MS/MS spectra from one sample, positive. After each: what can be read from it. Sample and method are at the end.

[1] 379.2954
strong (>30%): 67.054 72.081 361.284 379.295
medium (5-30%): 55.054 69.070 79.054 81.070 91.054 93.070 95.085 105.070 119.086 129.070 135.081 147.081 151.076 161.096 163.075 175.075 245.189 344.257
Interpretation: Ion C22H39N2O3+, likely [M+H]+ of C22H38N2O3; structure open. (p = 0.74). Elutes at 328 s.
Fragment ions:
  379.295 C22H39N2O3+ (precursor)
  361.284 C22H37N2O2+ (loss of H2O)
  344.257 C22H34NO2+ (loss of H2O + NH3)
  245.189 C17H25O+
  175.075 C11H11O2+
  163.075 C10H11O2+
  161.096 C11H13O+
  151.076 C9H11O2+
  147.081 C10H11O+
  135.081 C9H11O+
  129.070 C10H9+
  119.086 C9H11+
  105.070 C8H9+
  95.085 C7H11+
  93.070 C7H9+
  91.054 C7H7+
  81.070 C6H9+
  79.054 C6H7+
  72.081 C4H10N+
  69.070 C5H9+
  67.054 C5H7+
  55.054 C4H7+

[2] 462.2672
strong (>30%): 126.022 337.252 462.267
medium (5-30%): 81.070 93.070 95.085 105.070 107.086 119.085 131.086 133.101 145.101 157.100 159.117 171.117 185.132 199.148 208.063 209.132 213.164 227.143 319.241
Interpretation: Level 3: related to the [M+H-2H2O]+ ion of (((7a,12b)-7,12-dihydroxy-24-oxocholan-24-yl)amino)ethanesulfonic acid, CC(CCC(=O)NCCS(=O)(=O)O)C1CCC2C3C(O)CC4CCCCC4(C)C3CC(O)C12C, with -H2 (-2.0157 Da). Ion formula C26H40NO4S+. Treat the relationship as a lead only. Elutes at 331 s.
Fragment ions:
  462.267 C26H40NO4S+ (precursor)
  337.252 C24H33O+
  319.241 C24H31+
  227.143 C16H19O+
  213.164 C16H21+
  209.132 C16H17+
  208.063 C7H14NO4S+
  199.148 C15H19+
  185.132 C14H17+
  171.117 C13H15+
  159.117 C12H15+
  157.100 C12H13+
  145.101 C11H13+
  133.101 C10H13+
  131.086 C10H11+
  126.022 C2H8NO3S+
  119.085 C9H11+
  107.086 C8H11+
  105.070 C8H9+
  95.085 C7H11+
  93.070 C7H9+
  81.070 C6H9+

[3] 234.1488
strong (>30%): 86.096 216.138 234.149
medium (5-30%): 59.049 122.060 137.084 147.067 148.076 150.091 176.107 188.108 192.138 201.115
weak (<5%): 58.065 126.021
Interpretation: The ion is C14H20NO2+. (p = 0.93). Elutes at 324 s.
Fragment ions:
  234.149 C14H20NO2+ (precursor)
  216.138 C14H18NO+ (loss of H2O)
  201.115 C13H15NO+•
  192.138 C12H18NO+ (loss of C2H2O)
  188.108 C12H14NO+ (loss of C2H6O)
  176.107 C11H14NO+ (loss of C3H6O)
  150.091 C9H12NO+ (loss of C5H8O)
  148.076 C9H10NO+ (loss of C5H10O)
  147.067 C9H9NO+•
  137.084 C8H11NO+•
  122.060 C7H8NO+
  86.096 C5H12N+
  59.049 C3H7O+
  58.065 C3H8N+

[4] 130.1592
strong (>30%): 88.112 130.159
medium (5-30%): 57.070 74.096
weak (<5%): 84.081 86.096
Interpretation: The ion is C8H20N+. Class: Organonitrogen compounds. May be an in-source fragment. (p = 1.00). Elutes at 319 s.
Fragment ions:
  130.159 C8H20N+ (precursor)
  88.112 C5H14N+ (loss of C3H6)
  86.096 C5H12N+ (loss of C3H8)
  74.096 C4H12N+ (loss of C4H8)
  57.070 C4H9+ (loss of C4H11N)

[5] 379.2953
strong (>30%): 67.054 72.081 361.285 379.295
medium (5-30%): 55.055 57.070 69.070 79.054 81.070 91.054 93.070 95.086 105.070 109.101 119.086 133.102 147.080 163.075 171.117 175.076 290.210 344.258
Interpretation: Ion C22H39N2O3+, likely [M+H]+ of C22H38N2O3; structure open. (p = 0.72). Elutes at 336 s.
Fragment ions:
  379.295 C22H39N2O3+ (precursor)
  361.285 C22H37N2O2+ (loss of H2O)
  344.258 C22H34NO2+ (loss of H2O + NH3)
  290.210 C18H28NO2+ (loss of C4H11NO)
  175.076 C11H11O2+
  171.117 C13H15+
  163.075 C10H11O2+
  147.080 C10H11O+
  133.102 C10H13+
  119.086 C9H11+
  109.101 C8H13+
  105.070 C8H9+
  95.086 C7H11+
  93.070 C7H9+
  91.054 C7H7+
  81.070 C6H9+
  79.054 C6H7+
  72.081 C4H10N+
  69.070 C5H9+
  67.054 C5H7+
  57.070 C4H9+
  55.055 C4H7+

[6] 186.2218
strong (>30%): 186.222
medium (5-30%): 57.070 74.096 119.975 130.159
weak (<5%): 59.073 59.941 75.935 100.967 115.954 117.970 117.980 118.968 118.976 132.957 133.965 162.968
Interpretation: The ion is C12H28N+. (p = 1.00). Elutes at 319 s.
Fragment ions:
  186.222 C12H28N+ (precursor)
  130.159 C8H20N+ (loss of C4H8)
  74.096 C4H12N+
  57.070 C4H9+

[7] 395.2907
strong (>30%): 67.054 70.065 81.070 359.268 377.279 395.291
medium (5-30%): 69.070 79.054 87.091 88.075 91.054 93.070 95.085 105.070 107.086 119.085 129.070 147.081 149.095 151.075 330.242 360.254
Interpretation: The ion is C22H39N2O4+. (p = 0.97). Elutes at 327 s.
Fragment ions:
  395.291 C22H39N2O4+ (precursor)
  377.279 C22H37N2O3+ (loss of H2O)
  360.254 C22H34NO3+ (loss of H2O + NH3)
  359.268 C22H35N2O2+ (loss of 2 H2O)
  330.242 C21H32NO2+ (loss of CH7NO2)
  151.075 C9H11O2+
  147.081 C10H11O+
  129.070 C10H9+
  119.085 C9H11+
  107.086 C8H11+
  105.070 C8H9+
  95.085 C7H11+
  93.070 C7H9+
  91.054 C7H7+
  88.075 C4H10NO+
  87.091 C4H11N2+
  81.070 C6H9+
  79.054 C6H7+
  70.065 C4H8N+
  69.070 C5H9+
  67.054 C5H7+

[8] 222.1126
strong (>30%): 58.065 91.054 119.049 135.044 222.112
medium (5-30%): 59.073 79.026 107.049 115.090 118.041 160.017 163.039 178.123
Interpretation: The ion is C12H16NO3+. (p = 1.00). Elutes at 339 s.
Fragment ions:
  222.112 C12H16NO3+ (precursor)
  178.123 C11H16NO+ (loss of CO2)
  163.039 C9H7O3+ (loss of C3H9N)
  135.044 C8H7O2+ (loss of C4H9NO)
  119.049 C8H7O+
  118.041 C8H6O+•
  107.049 C7H7O+
  91.054 C7H7+
  58.065 C3H8N+

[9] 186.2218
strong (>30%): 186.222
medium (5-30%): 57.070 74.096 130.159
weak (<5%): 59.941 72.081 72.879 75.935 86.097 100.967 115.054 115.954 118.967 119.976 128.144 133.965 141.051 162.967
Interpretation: The ion is C12H28N+. (p = 1.00). Elutes at 322 s.
Fragment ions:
  186.222 C12H28N+ (precursor)
  130.159 C8H20N+ (loss of C4H8)
  128.144 C8H18N+ (loss of C4H10)
  86.097 C5H12N+
  74.096 C4H12N+
  72.081 C4H10N+
  57.070 C4H9+

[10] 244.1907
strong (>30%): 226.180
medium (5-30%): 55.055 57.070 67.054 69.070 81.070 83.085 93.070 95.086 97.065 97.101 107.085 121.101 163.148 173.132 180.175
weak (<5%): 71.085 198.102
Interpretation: Ion C13H26NO3+, likely [M+H]+ of C13H25NO3; structure open. (p = 0.95). Elutes at 323 s.
Fragment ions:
  226.180 C13H24NO2+ (loss of H2O)
  180.175 C12H22N+ (loss of CH2O2 + H2O)
  173.132 C13H17+ (loss of H9NO3)
  163.148 C12H19+ (loss of CH7NO3)
  121.101 C9H13+
  107.085 C8H11+
  97.101 C7H13+
  97.065 C6H9O+
  95.086 C7H11+
  93.070 C7H9+
  83.085 C6H11+
  81.070 C6H9+
  71.085 C5H11+
  69.070 C5H9+
  67.054 C5H7+
  57.070 C4H9+
  55.055 C4H7+
Ranked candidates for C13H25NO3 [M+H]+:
  21% 13-amino-13-oxotridecanoic acid, NC(=O)CCCCCCCCCCCC(=O)O (in silico)
  79% not listed

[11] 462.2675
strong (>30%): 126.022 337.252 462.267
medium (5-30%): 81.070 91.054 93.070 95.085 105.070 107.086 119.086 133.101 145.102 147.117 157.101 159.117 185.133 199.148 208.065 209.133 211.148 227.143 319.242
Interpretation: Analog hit: Taurocholic acid | CC(CCC(=O)NCCS(=O)(=O)O)C1CCC2C3C(O)CC4CC(O)CCC4(C)C3CC(O)C12C | [M+H-2H2O]+ | delta -18.0106 | -H2O. Ion formula C26H40NO4S+. The link is tentative. Elutes at 316 s.
Fragment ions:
  462.267 C26H40NO4S+ (precursor)
  337.252 C24H33O+
  319.242 C24H31+
  211.148 C16H19+
  209.133 C16H17+
  208.065 C7H14NO4S+
  199.148 C15H19+
  185.133 C14H17+
  159.117 C12H15+
  157.101 C12H13+
  147.117 C11H15+
  145.102 C11H13+
  133.101 C10H13+
  126.022 C2H8NO3S+
  119.086 C9H11+
  107.086 C8H11+
  105.070 C8H9+
  95.085 C7H11+
  93.070 C7H9+
  91.054 C7H7+
  81.070 C6H9+

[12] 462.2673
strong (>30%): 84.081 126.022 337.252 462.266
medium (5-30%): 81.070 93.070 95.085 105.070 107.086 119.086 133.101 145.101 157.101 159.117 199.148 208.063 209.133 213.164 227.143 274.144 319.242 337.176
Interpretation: Level 3: related to the [M+H-2H2O]+ ion of (((7a,12b)-7,12-dihydroxy-24-oxocholan-24-yl)amino)ethanesulfonic acid, CC(CCC(=O)NCCS(=O)(=O)O)C1CCC2C3C(O)CC4CCCCC4(C)C3CC(O)C12C, with -H2 (-2.0157 Da). Ion formula C26H40NO4S+. The scaffold is a hypothesis. Elutes at 341 s.
Fragment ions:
  462.266 C26H40NO4S+ (precursor)
  337.252 C24H33O+
  319.242 C24H31+
  227.143 C16H19O+
  213.164 C16H21+
  209.133 C16H17+
  208.063 C7H14NO4S+
  199.148 C15H19+
  159.117 C12H15+
  157.101 C12H13+
  145.101 C11H13+
  133.101 C10H13+
  126.022 C2H8NO3S+
  119.086 C9H11+
  107.086 C8H11+
  105.070 C8H9+
  95.085 C7H11+
  93.070 C7H9+
  81.070 C6H9+

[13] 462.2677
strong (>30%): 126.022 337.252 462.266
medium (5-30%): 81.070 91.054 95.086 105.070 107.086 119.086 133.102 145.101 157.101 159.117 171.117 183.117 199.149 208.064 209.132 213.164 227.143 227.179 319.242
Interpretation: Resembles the [M+H-2H2O]+ spectrum of Taurocholic acid (CC(CCC(=O)NCCS(=O)(=O)O)C1CCC2C3C(O)CC4CC(O)CCC4(C)C3CC(O)C12C, m/z 480.2778); the precursor differs by -H2O. Ion formula C26H40NO4S+. The link is tentative. Elutes at 338 s.
Fragment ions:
  462.266 C26H40NO4S+ (precursor)
  337.252 C24H33O+
  319.242 C24H31+
  227.179 C17H23+
  213.164 C16H21+
  209.132 C16H17+
  208.064 C7H14NO4S+
  199.149 C15H19+
  183.117 C14H15+
  171.117 C13H15+
  159.117 C12H15+
  157.101 C12H13+
  145.101 C11H13+
  133.102 C10H13+
  126.022 C2H8NO3S+
  119.086 C9H11+
  107.086 C8H11+
  105.070 C8H9+
  95.086 C7H11+
  91.054 C7H7+
  81.070 C6H9+

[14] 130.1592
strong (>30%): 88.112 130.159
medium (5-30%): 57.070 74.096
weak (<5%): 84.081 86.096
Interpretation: The ion is C8H20N+. May be an in-source fragment. (p = 1.00). Elutes at 330 s.
Fragment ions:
  130.159 C8H20N+ (precursor)
  88.112 C5H14N+ (loss of C3H6)
  86.096 C5H12N+ (loss of C3H8)
  74.096 C4H12N+ (loss of C4H8)
  57.070 C4H9+ (loss of C4H11N)

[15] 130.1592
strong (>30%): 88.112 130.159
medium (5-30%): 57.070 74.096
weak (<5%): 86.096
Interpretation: The ion is C8H20N+. Class: Organonitrogen compounds. May be an in-source fragment. (p = 1.00). Elutes at 337 s.
Fragment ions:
  130.159 C8H20N+ (precursor)
  88.112 C5H14N+ (loss of C3H6)
  86.096 C5H12N+ (loss of C3H8)
  74.096 C4H12N+ (loss of C4H8)
  57.070 C4H9+ (loss of C4H11N)

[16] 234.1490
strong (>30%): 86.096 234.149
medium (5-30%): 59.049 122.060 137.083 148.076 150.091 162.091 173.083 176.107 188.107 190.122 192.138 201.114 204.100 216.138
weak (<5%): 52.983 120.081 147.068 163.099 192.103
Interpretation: The ion is C14H20NO2+. (p = 0.93). Elutes at 327 s.
Fragment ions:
  234.149 C14H20NO2+ (precursor)
  216.138 C14H18NO+ (loss of H2O)
  201.114 C13H15NO+•
  192.138 C12H18NO+ (loss of C2H2O)
  190.122 C12H16NO+ (loss of C2H4O)
  188.107 C12H14NO+ (loss of C2H6O)
  176.107 C11H14NO+ (loss of C3H6O)
  173.083 C11H11NO+•
  163.099 C10H13NO+•
  162.091 C10H12NO+ (loss of C4H8O)
  150.091 C9H12NO+ (loss of C5H8O)
  148.076 C9H10NO+ (loss of C5H10O)
  147.068 C9H9NO+•
  137.083 C8H11NO+•
  122.060 C7H8NO+
  120.081 C8H10N+
  86.096 C5H12N+
  59.049 C3H7O+

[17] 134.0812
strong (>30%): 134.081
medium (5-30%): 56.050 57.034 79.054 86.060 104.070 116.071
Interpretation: Ion C5H12NO3+, likely [M+H]+ of C5H11NO3; structure open. (p = 0.95). Elutes at 314 s.
Fragment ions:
  134.081 C5H12NO3+ (precursor)
  116.071 C5H10NO2+ (loss of H2O)
  104.070 C4H10NO2+ (loss of CH2O)
  86.060 C4H8NO+ (loss of CH4O2)
  57.034 C3H5O+ (loss of C2H7NO2)
  56.050 C3H6N+ (loss of C2H6O3)
Ranked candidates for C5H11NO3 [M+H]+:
  30% [4-(hydroxymethyl)-1,3-oxazolidin-4-yl]methanol, OCC1(CO)COCN1
  5% 6-amino-1,3-dioxepan-5-ol, NC1COCOCC1O
  65% not listed

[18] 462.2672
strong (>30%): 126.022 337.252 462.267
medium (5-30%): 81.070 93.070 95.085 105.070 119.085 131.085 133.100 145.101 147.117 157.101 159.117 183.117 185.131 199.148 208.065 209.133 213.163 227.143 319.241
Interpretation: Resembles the [M+H-2H2O]+ spectrum of Taurocholic acid (CC(CCC(=O)NCCS(=O)(=O)O)C1CCC2C3C(O)CC4CC(O)CCC4(C)C3CC(O)C12C, m/z 480.2778); the precursor differs by -H2O. That gives C26H40NO4S+. Treat the relationship as a lead only. Elutes at 323 s.
Fragment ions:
  462.267 C26H40NO4S+ (precursor)
  337.252 C24H33O+
  319.241 C24H31+
  213.163 C16H21+
  209.133 C16H17+
  208.065 C7H14NO4S+
  199.148 C15H19+
  185.131 C14H17+
  183.117 C14H15+
  159.117 C12H15+
  157.101 C12H13+
  147.117 C11H15+
  145.101 C11H13+
  133.100 C10H13+
  131.085 C10H11+
  126.022 C2H8NO3S+
  119.085 C9H11+
  105.070 C8H9+
  95.085 C7H11+
  93.070 C7H9+
  81.070 C6H9+

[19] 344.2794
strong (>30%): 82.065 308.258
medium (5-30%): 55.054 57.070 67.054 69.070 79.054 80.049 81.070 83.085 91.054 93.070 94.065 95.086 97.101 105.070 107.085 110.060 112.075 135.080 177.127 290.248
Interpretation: The ion is C19H38NO4+. (p = 0.99). Elutes at 318 s.
Fragment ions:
  308.258 C19H34NO2+ (loss of 2 H2O)
  290.248 C19H32NO+ (loss of 3 H2O)
  177.127 C12H17O+
  135.080 C9H11O+
  112.075 C6H10NO+
  110.060 C6H8NO+
  107.085 C8H11+
  105.070 C8H9+
  97.101 C7H13+
  95.086 C7H11+
  94.065 C6H8N+
  93.070 C7H9+
  91.054 C7H7+
  83.085 C6H11+
  82.065 C5H8N+
  81.070 C6H9+
  80.049 C5H6N+
  79.054 C6H7+
  69.070 C5H9+
  67.054 C5H7+
  57.070 C4H9+
  55.054 C4H7+

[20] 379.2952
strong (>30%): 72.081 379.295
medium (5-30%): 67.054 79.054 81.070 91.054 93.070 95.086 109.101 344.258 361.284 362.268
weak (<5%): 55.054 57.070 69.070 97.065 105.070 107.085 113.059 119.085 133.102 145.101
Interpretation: Ion C22H39N2O3+, likely [M+H]+ of C22H38N2O3; structure open. (p = 0.81). Elutes at 325 s.
Fragment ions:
  379.295 C22H39N2O3+ (precursor)
  362.268 C22H36NO3+ (loss of NH3)
  361.284 C22H37N2O2+ (loss of H2O)
  344.258 C22H34NO2+ (loss of H2O + NH3)
  145.101 C11H13+
  133.102 C10H13+
  119.085 C9H11+
  113.059 C6H9O2+
  109.101 C8H13+
  107.085 C8H11+
  105.070 C8H9+
  97.065 C6H9O+
  95.086 C7H11+
  93.070 C7H9+
  91.054 C7H7+
  81.070 C6H9+
  79.054 C6H7+
  72.081 C4H10N+
  69.070 C5H9+
  67.054 C5H7+
  57.070 C4H9+
  55.054 C4H7+

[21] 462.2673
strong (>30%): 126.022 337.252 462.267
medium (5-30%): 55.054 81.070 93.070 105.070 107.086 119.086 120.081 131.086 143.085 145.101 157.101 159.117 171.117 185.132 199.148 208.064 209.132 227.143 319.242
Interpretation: Level 3: related to the [M+H-2H2O]+ ion of Taurocholic acid, CC(CCC(=O)NCCS(=O)(=O)O)C1CCC2C3C(O)CC4CC(O)CCC4(C)C3CC(O)C12C, with -H2O (-18.0106 Da). That gives C26H40NO4S+. The link is tentative. Elutes at 320 s.
Fragment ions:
  462.267 C26H40NO4S+ (precursor)
  337.252 C24H33O+
  319.242 C24H31+
  209.132 C16H17+
  208.064 C7H14NO4S+
  199.148 C15H19+
  185.132 C14H17+
  171.117 C13H15+
  159.117 C12H15+
  157.101 C12H13+
  145.101 C11H13+
  143.085 C11H11+
  131.086 C10H11+
  126.022 C2H8NO3S+
  119.086 C9H11+
  107.086 C8H11+
  105.070 C8H9+
  93.070 C7H9+
  81.070 C6H9+
  55.054 C4H7+

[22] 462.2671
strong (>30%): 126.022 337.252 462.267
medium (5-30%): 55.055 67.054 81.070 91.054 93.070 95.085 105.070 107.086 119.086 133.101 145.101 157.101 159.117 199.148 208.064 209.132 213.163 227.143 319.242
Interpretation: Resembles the [M+H-2H2O]+ spectrum of Taurocholic acid (CC(CCC(=O)NCCS(=O)(=O)O)C1CCC2C3C(O)CC4CC(O)CCC4(C)C3CC(O)C12C, m/z 480.2778); the precursor differs by -H2O. That gives C26H40NO4S+. The link is tentative. Elutes at 327 s.
Fragment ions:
  462.267 C26H40NO4S+ (precursor)
  337.252 C24H33O+
  319.242 C24H31+
  213.163 C16H21+
  209.132 C16H17+
  208.064 C7H14NO4S+
  199.148 C15H19+
  159.117 C12H15+
  157.101 C12H13+
  145.101 C11H13+
  133.101 C10H13+
  126.022 C2H8NO3S+
  119.086 C9H11+
  107.086 C8H11+
  105.070 C8H9+
  95.085 C7H11+
  93.070 C7H9+
  91.054 C7H7+
  81.070 C6H9+
  67.054 C5H7+
  55.055 C4H7+

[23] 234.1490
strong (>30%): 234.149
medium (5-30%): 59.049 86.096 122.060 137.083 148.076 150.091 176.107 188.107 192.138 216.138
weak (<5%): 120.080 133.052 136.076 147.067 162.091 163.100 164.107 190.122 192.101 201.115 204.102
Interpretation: The ion is C14H20NO2+. (p = 0.93). Elutes at 318 s.
Fragment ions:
  234.149 C14H20NO2+ (precursor)
  216.138 C14H18NO+ (loss of H2O)
  204.102 C12H14NO2+ (loss of C2H6)
  201.115 C13H15NO+•
  192.138 C12H18NO+ (loss of C2H2O)
  192.101 C11H14NO2+ (loss of C3H6)
  190.122 C12H16NO+ (loss of C2H4O)
  188.107 C12H14NO+ (loss of C2H6O)
  176.107 C11H14NO+ (loss of C3H6O)
  164.107 C10H14NO+ (loss of C4H6O)
  163.100 C10H13NO+•
  162.091 C10H12NO+ (loss of C4H8O)
  150.091 C9H12NO+ (loss of C5H8O)
  148.076 C9H10NO+ (loss of C5H10O)
  147.067 C9H9NO+•
  137.083 C8H11NO+•
  136.076 C8H10NO+ (loss of C6H10O)
  133.052 C8H7NO+•
  122.060 C7H8NO+
  120.080 C8H10N+
  86.096 C5H12N+
  59.049 C3H7O+

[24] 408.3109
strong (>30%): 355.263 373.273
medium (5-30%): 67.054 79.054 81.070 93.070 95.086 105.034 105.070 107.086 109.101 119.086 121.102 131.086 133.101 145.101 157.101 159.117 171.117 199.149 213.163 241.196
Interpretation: The ion is C24H42NO4+. (p = 1.00). Elutes at 338 s.
Fragment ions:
  373.273 C24H37O3+ (loss of H2O + NH3)
  355.263 C24H35O2+ (loss of 2 H2O + NH3)
  213.163 C16H21+
  199.149 C15H19+
  171.117 C13H15+
  159.117 C12H15+
  157.101 C12H13+
  145.101 C11H13+
  133.101 C10H13+
  131.086 C10H11+
  121.102 C9H13+
  119.086 C9H11+
  109.101 C8H13+
  107.086 C8H11+
  105.070 C8H9+
  105.034 C7H5O+
  95.086 C7H11+
  93.070 C7H9+
  81.070 C6H9+
  79.054 C6H7+
  67.054 C5H7+
Ranked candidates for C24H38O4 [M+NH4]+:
  37% Apocholic acid, CC(CCC(=O)O)C1CCC2=C3CCC4CC(O)CCC4(C)C3CC(O)C21C
  7% 7alpha-hydroxy-3-oxo-5beta-cholan-24-oate, CC(CCC(=O)O)C1CCC2C3C(O)CC4CC(=O)CCC4(C)C3CCC12C
  56% not listed

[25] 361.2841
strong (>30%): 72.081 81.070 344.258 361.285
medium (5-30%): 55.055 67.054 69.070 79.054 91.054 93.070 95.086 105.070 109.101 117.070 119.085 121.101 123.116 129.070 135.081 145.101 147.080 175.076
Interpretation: Best ion formula, uncertain: C22H37N2O2+. (p = 0.50). Elutes at 335 s.
Fragment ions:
  361.285 C22H37N2O2+ (precursor)
  344.258 C22H34NO2+ (loss of NH3)
  175.076 C11H11O2+
  147.080 C10H11O+
  145.101 C11H13+
  135.081 C9H11O+
  129.070 C10H9+
  123.116 C9H15+
  121.101 C9H13+
  119.085 C9H11+
  117.070 C9H9+
  109.101 C8H13+
  105.070 C8H9+
  95.086 C7H11+
  93.070 C7H9+
  91.054 C7H7+
  81.070 C6H9+
  79.054 C6H7+
  72.081 C4H10N+
  69.070 C5H9+
  67.054 C5H7+
  55.055 C4H7+

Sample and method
Source: Mus musculus
Instrument: Q Exactive
Run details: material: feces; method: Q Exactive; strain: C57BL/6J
Dataset: Hyperglycemic Gut Antibiotic Resilience
Accession: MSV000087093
